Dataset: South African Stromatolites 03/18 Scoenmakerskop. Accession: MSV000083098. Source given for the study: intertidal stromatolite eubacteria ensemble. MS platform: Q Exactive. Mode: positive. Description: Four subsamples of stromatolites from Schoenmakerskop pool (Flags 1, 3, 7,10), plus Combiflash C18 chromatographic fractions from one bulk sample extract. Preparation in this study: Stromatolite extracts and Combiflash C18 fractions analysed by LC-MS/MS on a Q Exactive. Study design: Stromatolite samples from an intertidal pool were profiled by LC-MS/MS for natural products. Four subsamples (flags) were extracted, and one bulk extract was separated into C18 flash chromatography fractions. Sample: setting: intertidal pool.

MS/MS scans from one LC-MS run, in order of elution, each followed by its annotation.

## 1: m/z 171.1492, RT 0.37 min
  m/z: 171.1494 | I: 999 <C9H19N2O+ (precursor)>
  m/z: 154.1228 | I: 162 <C9H16NO+ (NH3 lost)>
  m/z: 96.0809 | I: 129 <C6H10N+ (C3H9NO lost)>
  m/z: 153.1388 | I: 65 <C9H17N2+ (H2O lost)>
  m/z: 113.1074 | I: 58 <C6H13N2+ (C3H6O lost)>
  m/z: 128.0231 | I: 50
  m/z: 114.0915 | I: 43 <C6H12NO+ (C3H7N lost)>
  m/z: 119.0178 | I: 25
  m/z: 82.0653 | I: 23 <C5H8N+ (C4H11NO lost)>
  m/z: 88.9527 | I: 21
  m/z: 137.0282 | I: 18
  m/z: 136.1122 | I: 17 <C9H14N+ (H2O + NH3 lost)>
  m/z: 79.0545 | I: 17 <C6H7+ (C3H12N2O lost)>
  m/z: 110.0126 | I: 15
  m/z: 81.0575 | I: 14
  m/z: 126.9554 | I: 13
  m/z: 94.0652 | I: 12 <C6H8N+ (C3H11NO lost)>
  m/z: 119.0855 | I: 11
ID: Ion C9H19N2O+, likely [M+H]+ of C9H18N2O; structure open.

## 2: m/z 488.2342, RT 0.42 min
  m/z: 85.0286 | I: 999 <C4H5O2+>
  m/z: 111.0443 | I: 959 <C6H7O2+>
  m/z: 129.0549 | I: 761 <C6H9O3+>
  m/z: 161.0812 | I: 657 <C7H13O4+>
  m/z: 87.0444 | I: 359 <C4H7O2+>
  m/z: 101.0600 | I: 352 <C5H9O2+>
  m/z: 117.0545 | I: 267 <C5H9O3+>
  m/z: 83.0495 | I: 224 <C5H7O+>
  m/z: 99.0443 | I: 224 <C5H7O2+>
  m/z: 143.0707 | I: 174 <C7H11O3+>
  m/z: 97.0286 | I: 145 <C5H5O2+>
  m/z: 85.0651 | I: 120 <C5H9O+>
  m/z: 239.0924 | I: 87 <C12H15O5+>
  m/z: 177.0762 | I: 85 <C7H13O5+>
  m/z: 147.0659 | I: 76 <C6H11O4+>
  m/z: 113.0598 | I: 75 <C6H9O2+>
  m/z: 393.7120 | I: 73
  m/z: 161.8697 | I: 65
ID: Composition C19H38NO13+; not identified further.
Structure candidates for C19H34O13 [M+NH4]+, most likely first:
  COC1OC(CO)CC(OC2OC(C)C(O)CC2O)C1OC1OC(CO)C(O)C(O)C1O 11%
  COC1OC(C)C(OC2OC(C)C(O)C(OC3OC(C)C(O)C(O)C3O)C2O)C(O)C1O 8%
  COC1OC(C)C(OC2OC(C)C(O)C(O)C2O)C(OC2OC(C)C(O)C(O)C2O)C1O 7%
  COC1C(OC2C(O)C(C)OC(OC3C(O)C(C)OC(O)C3O)C2O)OC(C)C(O)C1O 5%
  COC1OC(C)C(O)C(O)C1OC1OC(C)C(O)C(O)C1OC1OC(C)C(O)C(O)C1O 5%
  not listed 64%

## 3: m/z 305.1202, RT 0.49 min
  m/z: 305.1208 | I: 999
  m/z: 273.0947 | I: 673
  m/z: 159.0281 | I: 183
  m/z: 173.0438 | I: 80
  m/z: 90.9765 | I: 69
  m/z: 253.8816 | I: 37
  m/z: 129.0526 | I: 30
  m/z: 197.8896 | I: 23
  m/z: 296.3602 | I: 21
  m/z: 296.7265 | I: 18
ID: No confident match or formula.

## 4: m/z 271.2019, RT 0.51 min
  m/z: 271.2020 | I: 999 <C14H27N2O3+ (precursor)>
  m/z: 140.1436 | I: 184 <C9H18N+>
  m/z: 170.1177 | I: 111 <C9H16NO2+>
  m/z: 123.1171 | I: 106 <C9H15+>
  m/z: 198.1128 | I: 77 <C10H16NO3+ (C4H11N lost)>
  m/z: 243.2070 | I: 59 <C13H27N2O2+ (CO lost)>
  m/z: 137.0461 | I: 38
  m/z: 254.1749 | I: 32 <C14H24NO3+ (NH3 lost)>
  m/z: 167.0797 | I: 14
  m/z: 84.0808 | I: 13 <C5H10N+>
  m/z: 265.3168 | I: 13
  m/z: 158.1181 | I: 12 <C8H16NO2+>
ID: Ion C14H27N2O3+, likely [M+H]+ of C14H26N2O3; structure open.
Structure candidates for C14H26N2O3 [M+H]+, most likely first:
  CC1(C)CC(N(C=O)CCCC(=O)O)CC(C)(C)N1 (in silico) 16%
  CC1(C)CC(NC(=O)CCCC(=O)O)CC(C)(C)N1 5%
  not listed 79%

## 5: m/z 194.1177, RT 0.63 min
  m/z: 194.1176 | I: 999 <C11H16NO2+ (precursor)>
  m/z: 135.0441 | I: 516 <C8H7O2+ (C3H9N lost)>
  m/z: 167.0567 | I: 61
  m/z: 107.0490 | I: 35 <C7H7O+ (C4H9NO lost)>
  m/z: 170.9725 | I: 27
  m/z: 166.0723 | I: 24
  m/z: 177.0414 | I: 18
  m/z: 91.0542 | I: 15
  m/z: 149.0459 | I: 13
  m/z: 122.0350 | I: 12
  m/z: 142.9774 | I: 12
  m/z: 141.9705 | I: 11
ID: Composition C11H16NO2+; not identified further.

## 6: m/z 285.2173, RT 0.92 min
  m/z: 285.2176 | I: 999 <C15H29N2O3+ (precursor)>
  m/z: 184.1331 | I: 131 <C10H18NO2+>
  m/z: 123.1171 | I: 129 <C9H15+>
  m/z: 212.1283 | I: 120 <C11H18NO3+ (C4H11N lost)>
  m/z: 140.1433 | I: 82 <C9H18N+>
  m/z: 257.2228 | I: 39 <C14H29N2O2+ (CO lost)>
  m/z: 268.1910 | I: 35 <C15H26NO3+ (NH3 lost)>
  m/z: 84.0809 | I: 32 <C5H10N+>
  m/z: 89.0599 | I: 27
  m/z: 239.1506 | I: 19
  m/z: 134.0893 | I: 18
  m/z: 240.1539 | I: 15
  m/z: 166.1228 | I: 14 <C10H16NO+>
  m/z: 267.1417 | I: 14
  m/z: 261.7738 | I: 13
  m/z: 81.0701 | I: 12 <C6H9+>
  m/z: 81.8912 | I: 12
ID: Ion formula probably C15H29N2O3+.

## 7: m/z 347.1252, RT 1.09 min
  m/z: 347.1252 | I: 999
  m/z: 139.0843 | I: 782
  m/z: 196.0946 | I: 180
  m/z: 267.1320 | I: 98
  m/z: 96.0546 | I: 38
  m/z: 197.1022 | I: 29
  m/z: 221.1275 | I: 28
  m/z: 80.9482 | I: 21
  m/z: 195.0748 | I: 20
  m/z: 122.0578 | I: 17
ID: No annotation.

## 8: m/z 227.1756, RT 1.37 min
  m/z: 100.1121 | I: 999 <C6H14N+>
  m/z: 227.1755 | I: 519 <C12H23N2O2+ (precursor)>
  m/z: 209.1649 | I: 325 <C12H21N2O+ (H2O lost)>
  m/z: 83.0857 | I: 38
ID: Composition C12H23N2O2+; not identified further.
